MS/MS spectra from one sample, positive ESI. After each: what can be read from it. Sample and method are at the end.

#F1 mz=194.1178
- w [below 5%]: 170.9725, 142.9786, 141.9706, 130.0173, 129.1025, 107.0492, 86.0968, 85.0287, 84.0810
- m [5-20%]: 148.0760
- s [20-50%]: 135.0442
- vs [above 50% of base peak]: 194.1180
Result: The ion is C11H16NO2+. Elutes at 1.2 min.
Structure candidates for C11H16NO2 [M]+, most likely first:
- (4-carboxyphenyl)methyl-trimethylazanium, C[N+](C)(C)Cc1ccc(C(=O)O)cc1 (0.30)
- other (0.70)
Peak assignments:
- 194.1180: C11H16NO2+ precursor
- 148.0760: C9H10NO+ loss of C2H6O
- 135.0442: C8H7O2+ loss of C3H9N
- 107.0492: C7H7O+ loss of C4H9NO
- 85.0287: C4H5O2+ loss of C7H11N
- 84.0810: C5H10N+ loss of C6H6O2

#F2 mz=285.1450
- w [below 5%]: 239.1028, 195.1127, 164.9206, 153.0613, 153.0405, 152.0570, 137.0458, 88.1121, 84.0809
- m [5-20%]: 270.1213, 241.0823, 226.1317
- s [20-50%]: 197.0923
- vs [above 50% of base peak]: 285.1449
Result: Level 3: C13H20N2O5 | [M+H]+ | Palythene or isomer | CC=CNC1=C(OC)C(=NCC(=O)O)CC(O)(CO)C1 Ambiguous: CCC=NC1=C(OC)C(=NCC(=O)O)CC(O)(CO)C1 fits too. Class: Organic acids and derivatives / Carboxylic acids and derivatives. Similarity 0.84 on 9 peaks. Elutes at 1.3 min.
Peak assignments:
- 285.1449: C13H21N2O5+ precursor
- 270.1213: C12H18N2O5+•
- 241.0823: C10H13N2O5+ loss of C3H8
- 239.1028: C11H15N2O4+ loss of C2H6O
- 226.1317: C11H18N2O3+•
- 197.0923: C9H13N2O3+ loss of C4H8O2
- 195.1127: C10H15N2O2+ loss of C3H6O3

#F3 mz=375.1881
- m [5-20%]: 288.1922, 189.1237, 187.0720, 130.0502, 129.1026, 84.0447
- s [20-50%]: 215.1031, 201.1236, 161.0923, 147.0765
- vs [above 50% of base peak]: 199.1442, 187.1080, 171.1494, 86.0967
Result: Ion C15H27N4O7+, likely [M+H]+ of C15H26N4O7; structure open. Class: Polypeptides. Elutes at 1.3 min.
Peak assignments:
- 288.1922: C13H26N3O4+ loss of C2HNO3
- 215.1031: C9H15N2O4+ loss of C6H12N2O3
- 201.1236: C9H17N2O3+ loss of C6H10N2O4
- 199.1442: C10H19N2O2+ loss of C5H8N2O5
- 189.1237: C8H17N2O3+ loss of C7H10N2O4
- 187.1080: C8H15N2O3+ loss of C7H12N2O4
- 187.0720: C7H11N2O4+ loss of C8H16N2O3
- 171.1494: C9H19N2O+
- 161.0923: C6H13N2O3+
- 147.0765: C5H11N2O3+
- 130.0502: C5H8NO3+
- 129.1026: C6H13N2O+
- 86.0967: C5H12N+
- 84.0447: C4H6NO+

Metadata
Study organism: Coral
Acquired on: Q Exactive
Study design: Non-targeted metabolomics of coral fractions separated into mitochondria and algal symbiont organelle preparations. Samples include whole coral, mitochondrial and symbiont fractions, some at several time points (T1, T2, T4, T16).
Title: Coral Organelles
